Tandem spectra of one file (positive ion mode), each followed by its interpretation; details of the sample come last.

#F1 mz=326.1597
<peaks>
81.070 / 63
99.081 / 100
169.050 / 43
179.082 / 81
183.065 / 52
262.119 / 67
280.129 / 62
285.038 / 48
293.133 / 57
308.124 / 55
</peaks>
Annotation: Ion formula C16H24NO6+; adduct and structure open. Elutes at 205 s.
Peaks:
- 81.070 = C6H9+
- 99.081 = C6H11O+
- 169.050 = C8H9O4+ (loss of C8H15NO2)
- 183.065 = C9H11O4+ (loss of C7H13NO2)

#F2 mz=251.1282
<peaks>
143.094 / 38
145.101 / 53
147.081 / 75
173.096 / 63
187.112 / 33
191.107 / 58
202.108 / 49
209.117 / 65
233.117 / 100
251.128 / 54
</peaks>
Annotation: Precursor ion composition C14H19O4+; no structure assigned. Elutes at 206 s.
Peaks:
- 145.101 = C11H13+ (loss of C3H6O4)
- 147.081 = C10H11O+ (loss of C4H8O3)
- 173.096 = C12H13O+ (loss of C2H6O3)
- 187.112 = C13H15O+ (loss of CH2O2 + H2O)
- 191.107 = C12H15O2+ (loss of C2H4O2)
- 209.117 = C12H17O3+ (loss of C2H2O)
- 233.117 = C14H17O3+ (loss of H2O)
- 251.128 = C14H19O4+ (precursor)

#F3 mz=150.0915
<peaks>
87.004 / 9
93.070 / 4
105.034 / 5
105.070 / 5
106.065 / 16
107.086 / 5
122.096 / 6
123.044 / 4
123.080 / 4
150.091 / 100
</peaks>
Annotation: Ion formula C9H12NO+; adduct and structure open. Elutes at 207 s.
Peaks:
- 93.070 = C7H9+ (loss of C2H3NO)
- 105.034 = C7H5O+ (loss of C2H7N)
- 105.070 = C8H9+ (loss of CH3NO)
- 106.065 = C7H8N+ (loss of C2H4O)
- 107.086 = C8H11+ (loss of HNCO)
- 122.096 = C8H12N+ (loss of CO)
- 123.080 = C8H11O+ (loss of HCN)
- 150.091 = C9H12NO+ (precursor)

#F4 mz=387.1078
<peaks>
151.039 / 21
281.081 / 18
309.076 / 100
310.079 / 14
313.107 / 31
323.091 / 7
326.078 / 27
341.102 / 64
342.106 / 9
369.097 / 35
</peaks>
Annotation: Ion C20H19O8+, likely [M+H]+ of C20H18O8; structure open. Elutes at 207 s.
Peaks:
- 151.039 = C8H7O3+
- 281.081 = C17H13O4+ (loss of C3H6O4)
- 309.076 = C18H13O5+ (loss of C2H6O3)
- 313.107 = C18H17O5+ (loss of C2H2O3)
- 323.091 = C19H15O5+ (loss of CH2O2 + H2O)
- 326.078 = C18H14O6+•
- 341.102 = C19H17O6+ (loss of CH2O2)
- 369.097 = C20H17O7+ (loss of H2O)

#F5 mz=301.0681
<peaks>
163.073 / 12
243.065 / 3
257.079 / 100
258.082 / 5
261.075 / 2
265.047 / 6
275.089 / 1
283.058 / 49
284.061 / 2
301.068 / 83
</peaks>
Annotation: Ion C14H14NaO6+, likely [M+Na]+ of C14H14O6; structure open. Elutes at 209 s.
Peaks:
- 257.079 = C13H14NaO4+ (loss of CO2)
- 283.058 = C14H12NaO5+ (loss of H2O)
- 301.068 = C14H14NaO6+ (precursor)
Chance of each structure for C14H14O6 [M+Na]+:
- Alternarienonic acid, COc1cc(O)c(C(=O)O)c(C2=C(C)CC(O)C2=O)c1 (12%)
- COc1cc(O)c2c(c1)C(C(=O)O)=C(C)CC(O)C2=O (3%)
- none of these (85%)

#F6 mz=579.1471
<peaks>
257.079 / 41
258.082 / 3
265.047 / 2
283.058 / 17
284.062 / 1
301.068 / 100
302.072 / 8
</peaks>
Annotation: Ion formula C28H28NaO12+; adduct and structure open. Elutes at 209 s.
Peaks:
- 257.079 = C13H14NaO4+
- 283.058 = C14H12NaO5+
- 301.068 = C14H14NaO6+

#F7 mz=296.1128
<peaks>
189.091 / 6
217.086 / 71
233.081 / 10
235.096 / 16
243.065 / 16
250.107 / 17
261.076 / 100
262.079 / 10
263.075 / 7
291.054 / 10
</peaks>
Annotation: Ion formula C14H18NO6+; adduct and structure open. Elutes at 210 s.
Peaks:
- 189.091 = C12H13O2+ (loss of C2H5NO4)
- 217.086 = C13H13O3+ (loss of CH5NO3)
- 233.081 = C13H13O4+ (loss of CH5NO2)
- 235.096 = C13H15O4+ (loss of CH3NO2)
- 243.065 = C14H11O4+ (loss of 2 H2O + NH3)
- 250.107 = C13H16NO4+ (loss of CH2O2)
- 261.076 = C14H13O5+ (loss of H2O + NH3)

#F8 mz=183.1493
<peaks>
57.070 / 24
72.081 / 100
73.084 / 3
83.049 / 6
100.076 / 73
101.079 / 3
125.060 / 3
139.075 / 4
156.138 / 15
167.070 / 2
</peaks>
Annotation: Ion formula C10H19N2O+; adduct and structure open. Elutes at 212 s.
Peaks:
- 57.070 = C4H9+ (loss of C6H10N2O)
- 72.081 = C4H10N+ (loss of C6H9NO)
- 83.049 = C5H7O+ (loss of C5H12N2)
- 100.076 = C5H10NO+ (loss of C5H9N)
- 156.138 = C9H18NO+ (loss of HCN)

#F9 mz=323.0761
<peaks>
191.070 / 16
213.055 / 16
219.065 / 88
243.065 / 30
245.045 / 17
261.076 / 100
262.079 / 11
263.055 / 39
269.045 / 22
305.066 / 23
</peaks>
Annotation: Ion formula C15H15O8+; adduct and structure open. Elutes at 213 s.
Peaks:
- 191.070 = C11H11O3+ (loss of C4H4O5)
- 213.055 = C13H9O3+ (loss of C2H6O5)
- 219.065 = C12H11O4+ (loss of C3H4O4)
- 243.065 = C14H11O4+ (loss of CH4O4)
- 245.045 = C13H9O5+ (loss of C2H6O3)
- 261.076 = C14H13O5+ (loss of CH2O3)
- 263.055 = C13H11O6+ (loss of C2H4O2)
- 269.045 = C15H9O5+ (loss of 3 H2O)
- 305.066 = C15H13O7+ (loss of H2O)

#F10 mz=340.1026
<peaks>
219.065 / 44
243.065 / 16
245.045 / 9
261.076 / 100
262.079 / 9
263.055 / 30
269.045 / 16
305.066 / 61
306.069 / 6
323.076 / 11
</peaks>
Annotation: Ion formula C15H18NO8+; adduct and structure open. Elutes at 213 s.
Peaks:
- 219.065 = C12H11O4+ (loss of C3H7NO4)
- 243.065 = C14H11O4+ (loss of CH7NO4)
- 245.045 = C13H9O5+ (loss of C2H9NO3)
- 261.076 = C14H13O5+ (loss of CH5NO3)
- 263.055 = C13H11O6+ (loss of C2H7NO2)
- 269.045 = C15H9O5+ (loss of H9NO3)
- 305.066 = C15H13O7+ (loss of H2O + NH3)
- 323.076 = C15H15O8+ (loss of NH3)

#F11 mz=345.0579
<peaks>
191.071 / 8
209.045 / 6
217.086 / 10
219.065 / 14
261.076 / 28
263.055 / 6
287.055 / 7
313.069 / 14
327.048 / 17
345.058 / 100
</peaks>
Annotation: Tentative composition C15H14NaO8+. Elutes at 213 s.
Peaks:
- 191.071 = C11H11O3+ (loss of C4H3NaO5)
- 209.045 = C10H9O5+ (loss of C5H5NaO3)
- 217.086 = C13H13O3+ (loss of C2HNaO5)
- 219.065 = C12H11O4+ (loss of C3H3NaO4)
- 261.076 = C14H13O5+ (loss of CHNaO3)
- 263.055 = C13H11O6+ (loss of C2H3NaO2)
- 287.055 = C15H11O6+ (loss of H3NaO2)
- 327.048 = C15H12NaO7+ (loss of H2O)
- 345.058 = C15H14NaO8+ (precursor)

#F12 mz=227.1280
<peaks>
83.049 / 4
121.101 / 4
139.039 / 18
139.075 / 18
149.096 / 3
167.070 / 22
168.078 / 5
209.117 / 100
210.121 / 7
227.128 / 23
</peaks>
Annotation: Ion formula C12H19O4+; adduct and structure open. Likely class: Pyrans. Elutes at 214 s.
Peaks:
- 139.039 = C7H7O3+ (loss of C5H12O)
- 139.075 = C8H11O2+ (loss of C4H8O2)
- 167.070 = C9H11O3+ (loss of C3H8O)
- 209.117 = C12H17O3+ (loss of H2O)
- 227.128 = C12H19O4+ (precursor)

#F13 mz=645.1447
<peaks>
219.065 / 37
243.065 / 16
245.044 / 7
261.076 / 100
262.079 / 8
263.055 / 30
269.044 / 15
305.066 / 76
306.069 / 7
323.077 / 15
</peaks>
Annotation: Ion formula C30H29O16+; adduct and structure open. Elutes at 214 s.
Peaks:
- 219.065 = C12H11O4+
- 243.065 = C14H11O4+
- 245.044 = C13H9O5+
- 261.076 = C14H13O5+
- 263.055 = C13H11O6+
- 269.044 = C15H9O5+
- 305.066 = C15H13O7+
- 323.077 = C15H15O8+

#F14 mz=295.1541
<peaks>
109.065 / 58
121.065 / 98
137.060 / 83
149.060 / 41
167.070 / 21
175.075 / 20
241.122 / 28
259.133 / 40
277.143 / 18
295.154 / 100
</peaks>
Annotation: Ion C16H23O5+, likely [M+H]+ of C16H22O5; structure open. Elutes at 214 s.
Peaks:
- 109.065 = C7H9O+ (loss of C9H14O4)
- 121.065 = C8H9O+ (loss of C8H14O4)
- 137.060 = C8H9O2+ (loss of C8H14O3)
- 149.060 = C9H9O2+ (loss of C7H14O3)
- 167.070 = C9H11O3+ (loss of C7H12O2)
- 175.075 = C11H11O2+ (loss of C5H12O3)
- 241.122 = C16H17O2+ (loss of 3 H2O)
- 259.133 = C16H19O3+ (loss of 2 H2O)
- 277.143 = C16H21O4+ (loss of H2O)
- 295.154 = C16H23O5+ (precursor)

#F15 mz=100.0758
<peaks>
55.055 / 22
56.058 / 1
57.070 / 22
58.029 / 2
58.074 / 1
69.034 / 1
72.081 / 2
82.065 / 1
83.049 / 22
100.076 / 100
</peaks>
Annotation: Ion formula C5H10NO+; adduct and structure open. Elutes at 216 s.
Peaks:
- 55.055 = C4H7+ (loss of CH3NO)
- 57.070 = C4H9+ (loss of HNCO)
- 58.029 = C2H4NO+ (loss of C3H6)
- 69.034 = C4H5O+ (loss of CH5N)
- 72.081 = C4H10N+ (loss of CO)
- 82.065 = C5H8N+ (loss of H2O)
- 83.049 = C5H7O+ (loss of NH3)
- 100.076 = C5H10NO+ (precursor)

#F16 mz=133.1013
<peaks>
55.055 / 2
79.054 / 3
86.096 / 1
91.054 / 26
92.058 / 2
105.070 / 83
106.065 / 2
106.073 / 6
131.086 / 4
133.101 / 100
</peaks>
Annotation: Ion formula C10H13+; adduct and structure open. Elutes at 217 s.
Peaks:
- 91.054 = C7H7+ (loss of C3H6)
- 105.070 = C8H9+ (loss of C2H4)
- 133.101 = C10H13+ (precursor)

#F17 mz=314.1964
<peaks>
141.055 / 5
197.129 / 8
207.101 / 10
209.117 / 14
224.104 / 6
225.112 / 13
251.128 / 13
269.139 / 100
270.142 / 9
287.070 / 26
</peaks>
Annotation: Ion formula C16H28NO5+; adduct and structure open. Elutes at 217 s.
Peaks:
- 141.055 = C7H9O3+ (loss of C9H19NO2)
- 209.117 = C12H17O3+ (loss of C4H11NO2)
- 225.112 = C12H17O4+ (loss of C4H11NO)
- 251.128 = C14H19O4+ (loss of C2H9NO)
- 269.139 = C14H21O5+ (loss of C2H7N)

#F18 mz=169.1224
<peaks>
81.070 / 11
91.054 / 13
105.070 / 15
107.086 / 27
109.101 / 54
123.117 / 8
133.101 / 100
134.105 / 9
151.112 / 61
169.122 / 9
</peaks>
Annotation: Ion formula C10H17O2+; adduct and structure open. Elutes at 218 s.
Peaks:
- 81.070 = C6H9+ (loss of C4H8O2)
- 91.054 = C7H7+ (loss of C3H10O2)
- 105.070 = C8H9+ (loss of C2H8O2)
- 107.086 = C8H11+ (loss of C2H6O2)
- 109.101 = C8H13+ (loss of C2H4O2)
- 123.117 = C9H15+ (loss of CH2O2)
- 133.101 = C10H13+ (loss of 2 H2O)
- 151.112 = C10H15O+ (loss of H2O)
- 169.122 = C10H17O2+ (precursor)

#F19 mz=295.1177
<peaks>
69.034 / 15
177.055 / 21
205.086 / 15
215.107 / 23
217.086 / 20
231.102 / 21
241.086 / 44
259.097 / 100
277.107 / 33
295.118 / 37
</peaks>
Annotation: Ion C15H19O6+, likely [M+H]+ of C15H18O6; structure open. Elutes at 219 s.
Peaks:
- 69.034 = C4H5O+
- 177.055 = C10H9O3+ (loss of C5H10O3)
- 205.086 = C12H13O3+ (loss of C3H6O3)
- 215.107 = C14H15O2+ (loss of CH4O4)
- 217.086 = C13H13O3+ (loss of C2H6O3)
- 231.102 = C14H15O3+ (loss of CH2O2 + H2O)
- 241.086 = C15H13O3+ (loss of 3 H2O)
- 259.097 = C15H15O4+ (loss of 2 H2O)
- 277.107 = C15H17O5+ (loss of H2O)
- 295.118 = C15H19O6+ (precursor)
Chance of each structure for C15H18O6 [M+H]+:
- COc1cc(O)c2c(c1)C1CC(O)C(O)CC1(C)OC2=O (29%)
- Scytalol A, COc1cc(O)c2c(c1)C(O)C1CC(C)(O)OCC1C2=O (3%)
- none of these (68%)

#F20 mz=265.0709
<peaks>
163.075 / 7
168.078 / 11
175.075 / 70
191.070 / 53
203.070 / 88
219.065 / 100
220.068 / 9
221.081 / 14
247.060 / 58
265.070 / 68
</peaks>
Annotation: Ion C13H13O6+, likely [M+H]+ of C13H12O6; structure open. Elutes at 219 s.
Peaks:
- 163.075 = C10H11O2+ (loss of C3H2O4)
- 175.075 = C11H11O2+ (loss of C2H2O4)
- 191.070 = C11H11O3+ (loss of C2H2O3)
- 203.070 = C12H11O3+ (loss of CH2O3)
- 219.065 = C12H11O4+ (loss of CH2O2)
- 221.081 = C12H13O4+ (loss of CO2)
- 247.060 = C13H11O5+ (loss of H2O)
- 265.070 = C13H13O6+ (precursor)
Chance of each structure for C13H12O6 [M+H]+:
- COc1cc(O)c2c(c1)C1OC(=O)CC1(C)OC2=O (14%)
- none of these (86%)

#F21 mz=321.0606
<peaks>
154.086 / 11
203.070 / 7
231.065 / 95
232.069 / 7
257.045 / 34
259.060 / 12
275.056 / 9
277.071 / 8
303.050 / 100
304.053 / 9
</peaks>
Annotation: Ion C15H13O8+, likely [M+H]+ of C15H12O8; structure open. Elutes at 221 s.
Peaks:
- 203.070 = C12H11O3+ (loss of C3H2O5)
- 231.065 = C13H11O4+ (loss of C2H2O4)
- 257.045 = C14H9O5+ (loss of CH2O2 + H2O)
- 259.060 = C14H11O5+ (loss of CH2O3)
- 275.056 = C14H11O6+ (loss of CH2O2)
- 277.071 = C14H13O6+ (loss of CO2)
- 303.050 = C15H11O7+ (loss of H2O)
Chance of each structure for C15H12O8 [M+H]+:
- alternarian acid, COc1cc(O)c(C(=O)O)c(-c2c(C)cc(C(=O)O)oc2=O)c1 (30%)
- Alternatain B, COc1cc(O)c(C(=O)O)c(-c2cc(=O)oc(C(=O)O)c2C)c1 (7%)
- COc1cc(O)c(C(=O)O)c(-c2c(C)cc(=O)oc2C(=O)O)c1 (4%)
- COc1cc(O)cc(-c2c(C)cc(C(=O)O)oc2=O)c1C(=O)O (4%)
- COc1cc(O)c2c(=O)oc(C(=O)O)c(C(C)=CC(=O)O)c2c1 (3%)
- none of these (52%)

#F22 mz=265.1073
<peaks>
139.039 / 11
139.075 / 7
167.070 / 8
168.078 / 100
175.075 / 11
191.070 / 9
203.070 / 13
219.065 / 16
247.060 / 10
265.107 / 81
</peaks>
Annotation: Ion formula C14H17O5+; adduct and structure open. Elutes at 222 s.
Peaks:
- 139.039 = C7H7O3+ (loss of C7H10O2)
- 139.075 = C8H11O2+ (loss of C6H6O3)
- 167.070 = C9H11O3+ (loss of C5H6O2)
- 168.078 = C9H12O3+•
- 175.075 = C11H11O2+ (loss of C3H6O3)
- 191.070 = C11H11O3+ (loss of C3H6O2)
- 203.070 = C12H11O3+ (loss of C2H6O2)
- 219.065 = C12H11O4+ (loss of C2H6O)
- 265.107 = C14H17O5+ (precursor)

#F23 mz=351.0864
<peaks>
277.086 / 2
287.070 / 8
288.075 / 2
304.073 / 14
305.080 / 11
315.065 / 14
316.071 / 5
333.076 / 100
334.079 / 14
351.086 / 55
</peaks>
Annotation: Ion formula C20H15O6+; adduct and structure open. Elutes at 223 s.
Peaks:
- 287.070 = C19H11O3+ (loss of CH2O2 + H2O)
- 304.073 = C19H12O4+•
- 305.080 = C19H13O4+ (loss of CH2O2)
- 315.065 = C20H11O4+ (loss of 2 H2O)
- 333.076 = C20H13O5+ (loss of H2O)
- 351.086 = C20H15O6+ (precursor)

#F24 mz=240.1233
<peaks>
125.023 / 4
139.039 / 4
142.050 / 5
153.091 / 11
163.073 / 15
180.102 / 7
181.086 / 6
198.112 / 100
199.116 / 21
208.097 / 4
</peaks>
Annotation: Ion C12H18NO4+, likely [M+H]+ of C12H17NO4; structure open. Elutes at 224 s.
Peaks:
- 125.023 = C6H5O3+ (loss of C6H13NO)
- 142.050 = C6H8NO3+ (loss of C6H10O)
- 153.091 = C9H13O2+ (loss of C3H5NO2)
- 180.102 = C10H14NO2+ (loss of C2H4O2)
- 181.086 = C10H13O3+ (loss of C2H5NO)
- 198.112 = C10H16NO3+ (loss of C2H2O)
- 208.097 = C11H14NO3+ (loss of CH4O)

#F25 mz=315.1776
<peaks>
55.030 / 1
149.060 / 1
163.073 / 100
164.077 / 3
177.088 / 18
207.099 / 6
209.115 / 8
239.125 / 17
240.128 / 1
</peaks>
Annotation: Ion formula C12H23N6O4+; adduct and structure open. This ion alone may not settle the call. Elutes at 224 s.
Peaks:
- 163.073 = C6H7N6+ (loss of C6H16O4)
- 209.115 = C8H13N6O+ (loss of C4H10O3)
- 239.125 = C9H15N6O2+ (loss of C3H8O2)

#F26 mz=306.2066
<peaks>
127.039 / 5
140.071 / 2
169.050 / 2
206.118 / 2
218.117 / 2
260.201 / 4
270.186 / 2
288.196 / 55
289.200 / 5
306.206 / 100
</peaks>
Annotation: Ion formula C18H28NO3+; adduct and structure open. Elutes at 226 s.
Peaks:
- 127.039 = C6H7O3+ (loss of C12H21N)
- 260.201 = C17H26NO+ (loss of CH2O2)
- 270.186 = C18H24NO+ (loss of 2 H2O)
- 288.196 = C18H26NO2+ (loss of H2O)
- 306.206 = C18H28NO3+ (precursor)

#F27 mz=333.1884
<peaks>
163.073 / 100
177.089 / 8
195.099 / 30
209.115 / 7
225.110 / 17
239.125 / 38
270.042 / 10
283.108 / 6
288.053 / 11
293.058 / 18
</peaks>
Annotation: Ion C12H25N6O5+, likely [M+H]+ of C12H24N6O5; structure open. Elutes at 227 s.
Peaks:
- 163.073 = C6H7N6+ (loss of C6H18O5)
- 177.089 = C7H9N6+ (loss of C5H16O5)
- 239.125 = C9H15N6O2+ (loss of C3H10O3)
Chance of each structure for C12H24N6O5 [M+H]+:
- COCN(COC)c1nc(NCO)nc(N(COC)COC)n1 (47%)
- COCNc1nc(N(CO)COC)nc(N(COC)COC)n1 (30%)
- none of these (23%)

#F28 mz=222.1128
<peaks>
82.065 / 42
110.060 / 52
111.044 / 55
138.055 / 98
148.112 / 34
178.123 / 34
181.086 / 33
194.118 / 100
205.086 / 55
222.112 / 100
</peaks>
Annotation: Ion formula C12H16NO3+; adduct and structure open. Elutes at 228 s.
Peaks:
- 82.065 = C5H8N+ (loss of C7H8O3)
- 110.060 = C6H8NO+ (loss of C6H8O2)
- 111.044 = C6H7O2+ (loss of C6H9NO)
- 138.055 = C7H8NO2+ (loss of C5H8O)
- 148.112 = C10H14N+ (loss of C2H2O3)
- 178.123 = C11H16NO+ (loss of CO2)
- 181.086 = C10H13O3+ (loss of C2H3N)
- 194.118 = C11H16NO2+ (loss of CO)
- 205.086 = C12H13O3+ (loss of NH3)
- 222.112 = C12H16NO3+ (precursor)

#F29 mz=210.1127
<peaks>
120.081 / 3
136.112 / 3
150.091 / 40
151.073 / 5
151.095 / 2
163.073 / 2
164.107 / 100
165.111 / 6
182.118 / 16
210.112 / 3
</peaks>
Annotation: Ion formula C11H16NO3+; adduct and structure open. Elutes at 228 s.
Peaks:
- 150.091 = C9H12NO+ (loss of C2H4O2)
- 164.107 = C10H14NO+ (loss of CH2O2)
- 182.118 = C10H16NO2+ (loss of CO)
- 210.112 = C11H16NO3+ (precursor)

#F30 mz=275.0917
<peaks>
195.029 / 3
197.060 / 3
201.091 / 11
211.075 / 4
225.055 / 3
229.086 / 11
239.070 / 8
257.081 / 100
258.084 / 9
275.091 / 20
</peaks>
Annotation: Ion formula C15H15O5+; adduct and structure open. Elutes at 230 s.
Peaks:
- 201.091 = C13H13O2+ (loss of C2H2O3)
- 229.086 = C14H13O3+ (loss of CH2O2)
- 239.070 = C15H11O3+ (loss of 2 H2O)
- 257.081 = C15H13O4+ (loss of H2O)
- 275.091 = C15H15O5+ (precursor)

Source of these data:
Organism: Alternaria
MS platform: Q Exactive
Study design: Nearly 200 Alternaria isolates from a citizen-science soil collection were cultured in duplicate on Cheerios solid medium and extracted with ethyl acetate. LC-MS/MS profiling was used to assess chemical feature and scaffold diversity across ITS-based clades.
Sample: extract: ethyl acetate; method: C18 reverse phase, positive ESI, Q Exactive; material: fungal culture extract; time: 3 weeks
Title: Chemical and Genetic Fungal Diversity
